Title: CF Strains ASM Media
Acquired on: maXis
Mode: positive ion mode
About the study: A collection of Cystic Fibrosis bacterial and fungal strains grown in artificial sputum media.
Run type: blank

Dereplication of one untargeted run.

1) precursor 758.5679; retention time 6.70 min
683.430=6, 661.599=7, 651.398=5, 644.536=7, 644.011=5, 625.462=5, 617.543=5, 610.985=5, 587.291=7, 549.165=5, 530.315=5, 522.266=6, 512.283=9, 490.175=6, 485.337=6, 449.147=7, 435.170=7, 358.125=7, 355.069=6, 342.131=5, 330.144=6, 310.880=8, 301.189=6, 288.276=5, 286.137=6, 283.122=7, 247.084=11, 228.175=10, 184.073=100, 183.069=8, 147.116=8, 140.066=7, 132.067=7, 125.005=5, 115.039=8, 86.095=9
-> Composition C42H81NO8P+; not identified further. Likely class: Glycerophospholipids.
Assigned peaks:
- 86.095 C5H12N+
- 115.039 C5H7O3+
- 147.116 C11H15+
- 184.073 C5H15NO4P+
- 228.175 C16H22N+
- 485.337 C27H50O5P+
- 625.462 C36H66O6P+ loss of C6H15NO2
- 644.536 C37H75NO5P+ loss of C5H6O3

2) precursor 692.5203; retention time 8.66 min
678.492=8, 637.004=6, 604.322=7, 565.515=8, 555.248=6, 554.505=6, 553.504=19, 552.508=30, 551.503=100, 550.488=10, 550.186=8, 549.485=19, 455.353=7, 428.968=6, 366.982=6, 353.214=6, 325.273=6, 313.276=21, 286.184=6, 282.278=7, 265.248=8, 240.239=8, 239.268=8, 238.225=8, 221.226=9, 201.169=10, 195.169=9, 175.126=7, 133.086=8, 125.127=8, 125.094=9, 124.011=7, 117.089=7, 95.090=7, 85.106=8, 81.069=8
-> Composition C37H75NO8P+; not identified further. Likely class: Glycerophospholipids.
Assigned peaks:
- 81.069 C6H9+
- 221.226 C16H29+
- 282.278 C18H36NO+
- 325.273 C20H37O3+
- 549.485 C35H65O4+ loss of C2H10NO4P
- 551.503 C35H67O4+ loss of C2H8NO4P

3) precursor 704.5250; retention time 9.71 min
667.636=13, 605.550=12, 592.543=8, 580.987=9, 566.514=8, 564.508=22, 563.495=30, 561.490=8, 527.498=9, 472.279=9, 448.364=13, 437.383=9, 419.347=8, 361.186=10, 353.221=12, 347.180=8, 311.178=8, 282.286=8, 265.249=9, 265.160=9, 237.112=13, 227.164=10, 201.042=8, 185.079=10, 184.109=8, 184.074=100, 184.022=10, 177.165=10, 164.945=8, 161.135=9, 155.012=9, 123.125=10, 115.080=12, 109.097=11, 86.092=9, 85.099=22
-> Level 3: PC 30:1 | C38H74NO8P | [M+H]+.
Assigned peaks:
- 177.165 C13H21+
- 184.074 C5H15NO4P+
- 184.109 C6H19NO3P+
- 227.164 C13H23O3+
- 237.112 C13H17O4+
- 265.160 C19H21O+
- 561.490 C36H65O4+ loss of C2H10NO4P
- 564.508 C32H71NO4P+ loss of C6H4O4
- 566.514 C35H68NO4+ loss of C3H7O4P

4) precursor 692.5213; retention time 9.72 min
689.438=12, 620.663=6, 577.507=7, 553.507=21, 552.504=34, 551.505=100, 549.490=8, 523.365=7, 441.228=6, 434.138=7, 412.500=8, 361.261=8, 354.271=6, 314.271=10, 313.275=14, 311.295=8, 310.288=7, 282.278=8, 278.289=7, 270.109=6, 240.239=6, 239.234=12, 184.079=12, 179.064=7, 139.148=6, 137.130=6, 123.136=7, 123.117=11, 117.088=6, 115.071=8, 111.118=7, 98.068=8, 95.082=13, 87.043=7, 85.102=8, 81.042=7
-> Composition C37H75NO8P+; not identified further. Likely class: Glycerophospholipids.
Assigned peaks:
- 85.102 C6H13+
- 87.043 C4H7O2+
- 111.118 C8H15+
- 123.117 C9H15+
- 139.148 C10H19+
- 270.109 C9H21NO6P+
- 282.278 C18H36NO+
- 311.295 C20H39O2+
- 313.275 C19H37O3+
- 314.271 C18H36NO3+
- 549.490 C35H65O4+ loss of C2H10NO4P
- 551.505 C35H67O4+ loss of C2H8NO4P

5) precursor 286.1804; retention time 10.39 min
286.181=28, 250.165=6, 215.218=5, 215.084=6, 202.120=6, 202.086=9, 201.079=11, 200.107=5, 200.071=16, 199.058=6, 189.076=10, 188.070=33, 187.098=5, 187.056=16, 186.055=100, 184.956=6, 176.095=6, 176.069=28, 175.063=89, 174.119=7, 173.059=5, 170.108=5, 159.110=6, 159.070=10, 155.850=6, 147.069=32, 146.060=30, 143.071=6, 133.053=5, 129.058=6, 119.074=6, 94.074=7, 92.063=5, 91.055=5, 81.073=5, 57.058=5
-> Likely formula C18H23NO2 ([M+H]+, ion C18H24NO2+). Likely class: Quinolines and derivatives.
Candidates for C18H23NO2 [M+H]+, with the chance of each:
- 1-hydroxy-2-(non-1-en-1-yl)quinolin-4-one, CCCCCCCC=Cc1cc(=O)c2ccccc2n1O: 0.30
- CCCCCCCC=Cc1[nH]c2ccccc2c(=O)c1O (in silico): 0.12
- none of these: 0.58
Assigned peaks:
- 91.055 C7H7+ loss of C11H17NO2
- 146.060 C9H8NO+ loss of C9H16O
- 173.059 C11H9O2+ loss of C7H15N
- 176.069 C10H10NO2+ loss of C8H14
- 186.055 C11H8NO2+ loss of C7H16
- 188.070 C11H10NO2+ loss of C7H14
- 200.071 C12H10NO2+ loss of C6H14
- 200.107 C13H14NO+ loss of C5H10O
- 202.086 C12H12NO2+ loss of C6H12
- 286.181 precursor

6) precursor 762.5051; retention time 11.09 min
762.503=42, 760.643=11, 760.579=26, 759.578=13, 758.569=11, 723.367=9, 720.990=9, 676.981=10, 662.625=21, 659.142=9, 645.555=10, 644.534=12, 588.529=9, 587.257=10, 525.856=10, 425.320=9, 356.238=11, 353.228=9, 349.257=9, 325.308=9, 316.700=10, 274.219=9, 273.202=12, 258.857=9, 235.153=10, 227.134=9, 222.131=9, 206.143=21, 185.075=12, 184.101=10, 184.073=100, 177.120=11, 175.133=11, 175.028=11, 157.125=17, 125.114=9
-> Precursor ion composition C43H73NO8P+; no structure assigned.
Assigned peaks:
- 175.133 C9H19O3+
- 184.073 C5H15NO4P+
- 235.153 C11H23O5+
- 274.219 C18H28NO+
- 325.308 C21H41O2+
- 353.228 C27H29+
- 356.238 C26H30N+
- 425.320 C25H46O3P+
- 762.503 precursor
